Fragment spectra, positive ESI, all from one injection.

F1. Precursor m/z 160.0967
88.0759 4 C4H10NO+ (C3H4O2 lost)
114.0913 69 C6H12NO+ (CH2O2 lost)
115.0942 4
160.0966 100 precursor
Result: C7H14NO3+; most likely C7H13NO3 as [M+H]+. No structure assigned. (p = 0.99). Elutes at 37 s.
Chance of each structure for C7H13NO3 [M+H]+: Betonicine, C[N+]1(C)CC(O)CC1C(=O)[O-] (0.26); 1-ethyl-4-hydroxypyrrolidine-2-carboxylic acid, CCN1CC(O)CC1C(=O)O (0.06); 4-hydroxy-1-methylpiperidine-2-carboxylic acid, CN1CCC(O)CC1C(=O)O (0.03); none of these (0.65)

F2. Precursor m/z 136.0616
92.0249 19 C4H2N3+ (CH4N2 lost)
94.0409 8 C4H4N3+ (CH2N2 lost)
109.0502 4 C4H5N4+ (HCN lost)
119.0351 100 C5H3N4+ (NH3 lost)
120.0379 9
136.0615 55 precursor
Result: Level 2: Adenine | C5H5N5 | [M+H]+ | Nc1ncnc2[nH]cnc12 Isomers are not excluded. Class: Organoheterocyclic compounds / Imidazopyrimidines. Elutes at 53 s.

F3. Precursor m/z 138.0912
77.0393 42 C6H5+ phenyl
78.0437 5
81.0334 5
91.0548 75 C7H7+ benzyl/tropylium
92.0578 5
93.0707 15 C7H9+ (CH3NO lost)
94.0408 5
95.0492 15 C6H7O+ (C2H5N lost)
103.0549 100 C8H7+ (H2O + NH3 lost)
104.0586 5
105.0451 12
121.0647 71 C8H9O+ (NH3 lost)
122.0693 8
Result: C8H11NO, seen as [M+H]+. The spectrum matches Tyramine, NCCc1ccc(O)cc1 (MSI level 2). Stereochemistry is not determined. (Benzene and substituted derivatives). Elutes at 62 s.

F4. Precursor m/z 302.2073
86.0969 100 C5H12N+
87.1011 5
189.1237 19 C8H17N2O3+
199.1790 14
Result: C14H28N3O4+; most likely C14H27N3O4 as [M+H]+. No structure assigned. (p = 0.90). Elutes at 200 s.

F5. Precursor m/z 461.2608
84.0450 5 C4H6NO+
86.0966 60 C5H12N+
87.0999 5
102.0559 8 C4H8NO2+
106.0494 13 C3H8NO3+
171.0749 5
199.0705 13 C8H11N2O4+
199.1809 100 C11H23N2O+
200.1855 10
215.1392 14 C10H19N2O3+
217.0817 65 C8H13N2O5+
218.0833 10
227.1760 32 C12H23N2O2+
228.1767 6
235.0931 15 C8H15N2O6+
243.1327 11
Result: The ion is C20H37N4O8+. Likely class: Polypeptides. (p = 1.00). Elutes at 205 s.

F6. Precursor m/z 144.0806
89.0390 8 C7H5+ (C3H5N lost)
91.0553 25 C7H7+ (C3H3N lost)
103.0544 12 C8H7+ (C2H3N lost)
115.0543 100 C9H7+ (CH3N lost)
116.0592 25
117.0590 52
118.0606 8
127.0551 13 C10H7+ (NH3 lost)
128.0518 14
142.0641 15
144.0804 92 precursor
Result: The ion is C10H10N+. Likely class: Indoles and derivatives. (p = 1.00). Elutes at 208 s.

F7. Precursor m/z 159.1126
90.9481 5
114.0545 100 C5H8NO2+ (C2H7N lost)
115.0555 13
143.0734 11
144.0794 7
159.1103 6
Result: C7H15N2O2+; most likely C7H14N2O2 as [M+H]+. No structure assigned. (p = 0.92). Elutes at 215 s.

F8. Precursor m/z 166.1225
96.0445 100 C5H6NO+ (C5H10 lost)
103.0553 5 C8H7+ (C2H9NO lost)
121.0291 7
121.0672 5
149.0222 18
166.1230 23 precursor
Result: The ion is C10H16NO+. (p = 0.99). Elutes at 220 s.

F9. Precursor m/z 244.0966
79.0546 28 C6H7+
86.0961 4
96.0449 36 C5H6NO+
103.0539 100 C8H7+
104.0577 13
105.0711 7
107.0494 48 C7H7O+
131.0500 28 C9H7O+
244.0992 11 precursor
Result: The ion is C14H14NO3+. (p = 0.94). Elutes at 228 s.
Chance of each structure for C14H14NO3 [M]+: 2-(3-hydroxypyridin-1-ium-1-yl)-3-phenylpropanoate, O=C(O)C(Cc1ccccc1)[n+]1cccc(O)c1 (0.30); none of these (0.70)

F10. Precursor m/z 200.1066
79.0549 14 C6H7+
91.0543 4 C7H7+
103.0549 19 C8H7+ (C5H7NO lost)
105.0696 100 C8H9+ (C5H5NO lost)
106.0727 4
Result: The ion is C13H14NO+. (p = 0.99). Elutes at 232 s.

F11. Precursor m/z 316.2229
84.0803 5 C5H10N+
86.0973 100 C5H12N+
87.1003 6
116.0696 6
120.0829 6
132.1015 46 C6H14NO2+
157.1329 34 C8H17N2O+
185.1288 6 C9H17N2O2+
203.1379 9
Result: C15H30N3O4+; most likely C15H29N3O4 as [M+H]+. No structure assigned. (p = 0.98). Elutes at 238 s.
Chance of each structure for C15H29N3O4 [M+H]+: Leu-Ala-Leu, CC(C)CC(N)C(=O)NC(C)C(=O)NC(CC(C)C)C(=O)O (0.13); none of these (0.87)

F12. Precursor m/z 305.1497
86.0978 4
120.0810 5 C8H10N+
124.0750 8 C7H10NO+
128.0609 5
136.0755 100 C8H10NO+
137.0794 8
152.0698 8 C8H10NO2+
164.0700 53 C9H10NO2+
165.0737 10
Result: The ion is C16H21N2O4+. Likely class: Pyridines and derivatives. (p = 1.00). Elutes at 256 s.

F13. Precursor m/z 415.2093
129.1015 5
136.0605 5
219.0989 100 C11H16NaO3+
220.1028 12
237.1101 12 C11H18NaO4+
Result: The ion is C22H32NaO6+. Likely class: Pyrans. (p = 0.98). Elutes at 270 s.

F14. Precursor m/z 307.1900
81.0692 7 C6H9+
83.0856 5 C6H11+
109.0645 16 C7H9O+
109.1014 100 C8H13+
110.1048 4
119.0858 4 C9H11+
137.0590 14 C8H9O2+
137.0953 5 C9H13O+
Result: The ion is C18H27O4+. (p = 0.99). Elutes at 304 s.

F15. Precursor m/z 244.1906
79.0557 11
81.0708 28 C6H9+
83.0859 26 C6H11+
93.0690 12 C7H9+
95.0846 35 C7H11+
97.0662 13
97.1022 12 C7H13+
105.0694 8 C8H9+
107.0855 38 C8H11+
109.1007 9 C8H13+
111.0818 11
114.0921 7 C6H12NO+
117.0694 9 C9H9+
121.1013 31 C9H13+
124.1113 14 C8H14N+
128.0581 7
131.0853 20 C10H11+
138.1277 12 C9H16N+
156.1737 14
163.1482 42 C12H19+ (CH7NO3 lost)
173.1318 13 C13H17+ (H9NO3 lost)
180.1743 100 C12H22N+ (CH2O2 + H2O lost)
181.1591 10 C12H21O+ (CH5NO2 lost)
198.1867 16
208.1691 11 C13H22NO+ (2 H2O lost)
209.1515 8
226.1814 15
227.1830 9
Result: C13H26NO3+; most likely C13H25NO3 as [M+H]+. No structure assigned. Likely class: Fatty Acyls. (p = 0.98). Elutes at 311 s.
Chance of each structure for C13H25NO3 [M+H]+: 13-amino-13-oxotridecanoic acid, NC(=O)CCCCCCCCCCCC(=O)O (in silico) (0.14); none of these (0.86)

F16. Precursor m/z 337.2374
81.0701 45 C6H9+
91.0542 65 C7H7+
93.0700 53 C7H9+
95.0850 34 C7H11+
105.0700 66 C8H9+
107.0849 38 C8H11+
109.0644 26 C7H9O+
117.0696 63 C9H9+
119.0855 49 C9H11+
121.0639 27 C8H9O+
129.0699 67 C10H9+
131.0849 100 C10H11+
133.1011 68 C10H13+
135.0818 30
139.0752 54 C8H11O2+
143.0850 43 C11H11+
145.1015 57 C11H13+
147.0795 59
147.1173 38 C11H15+
157.1007 58 C12H13+
161.0968 36 C11H13O+
161.1330 30 C12H17+
169.1005 29 C13H13+
171.1170 56 C13H15+
173.0958 28 C12H13O+
173.1335 26 C13H17+
185.0964 27 C13H13O+
301.2163 33 C20H29O2+ (2 H2O lost)
Result: C20H33O4+; most likely C20H32O4 as [M+H]+. No structure assigned. (p = 0.94). Elutes at 332 s.

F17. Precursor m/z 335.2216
79.0545 34 C6H7+
81.0704 52 C6H9+
91.0532 41
93.0699 80 C7H9+
95.0861 47 C7H11+
105.0699 57 C8H9+
107.0855 49 C8H11+
109.0642 44 C7H9O+
117.0692 59 C9H9+
119.0859 58 C9H11+
121.0651 53 C8H9O+
129.0693 61 C10H9+
131.0856 100 C10H11+
133.0643 51 C9H9O+
133.1010 42 C10H13+
135.0807 35 C9H11O+
137.0600 34 C8H9O2+
139.0748 28 C8H11O2+
141.0699 36 C11H9+
143.0846 59 C11H11+
145.1015 69 C11H13+
147.0805 61 C10H11O+
147.1161 29 C11H15+
155.0847 56 C12H11+
157.1013 59 C12H13+
161.0965 32 C11H13O+
169.0999 40
171.1156 49
Result: C20H31O4+; most likely C20H30O4 as [M+H]+. No structure assigned. (p = 0.74). Elutes at 334 s.
Chance of each structure for C20H30O4 [M+H]+: Prostaglandin J2, CCCCCC(O)C=CC1C(=O)C=CC1CC=CCCCC(=O)O (0.17); none of these (0.83)

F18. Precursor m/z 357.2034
91.0529 11
105.0692 5 C8H9+
117.0688 5
123.1122 7
133.0986 6
179.0674 8 C8H12NaO3+
321.1801 8
339.1927 43 C20H28NaO3+ (H2O lost)
340.2001 11 C20H29NaO3+•
355.1870 26
357.2043 100 precursor
Result: The ion is C20H30NaO4+. (p = 0.95). Elutes at 336 s.

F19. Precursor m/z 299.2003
79.0559 19
91.0547 42 C7H7+
93.0699 28 C7H9+
105.0700 45 C8H9+
117.0701 46 C9H9+
119.0854 40 C9H11+
128.0618 35 C10H8+•
129.0698 95 C10H9+
130.0757 19
131.0852 53 C10H11+
133.1000 16
141.0699 30 C11H9+
142.0761 26
143.0855 100 C11H11+
144.0932 15 C11H12+•
145.1007 42 C11H13+
155.0851 57 C12H11+
157.1008 58 C12H13+
159.1168 25 C12H15+
167.0849 21 C13H11+
169.1000 61
171.1172 35 C13H15+
181.1020 19 C14H13+
183.1168 32 C14H15+
185.1324 23 C14H17+
195.1158 16
197.1319 25 C15H17+
299.1990 27 precursor
Result: The ion is C20H27O2+. (p = 1.00). Elutes at 343 s.

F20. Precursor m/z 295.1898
81.0700 14 C6H9+
93.0702 8 C7H9+
105.0700 22 C8H9+
107.0860 16 C8H11+
117.0711 18
119.0843 9
123.0830 7
128.0607 15
129.0700 13 C10H9+
130.0790 7
131.0857 17 C10H11+
133.1000 10
135.0784 8
137.0594 100 C8H9O2+
141.0680 12
142.0783 11 C11H10+•
143.0861 22 C11H11+
145.1001 11
149.0957 8 C10H13O+
155.0845 21
157.1016 11 C12H13+
161.0966 9 C11H13O+
167.0831 11
169.1008 15
175.1109 10 C12H15O+
181.1003 8 C14H13+
183.1148 15
207.1135 8
Result: The ion is C17H27O4+. (p = 0.90). Elutes at 344 s.

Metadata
Listed for the study as a whole: Ulva, Gracilaria, Asparagopsis, Halymenia
Acquired on: maXis
Preparation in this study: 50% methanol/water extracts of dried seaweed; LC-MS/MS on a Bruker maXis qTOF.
Run details: material: seaweed thallus; extract: 50% methanol/water
Data set: Macroalgae samples from Kona, HI
Tags: seaweed, macroalgae
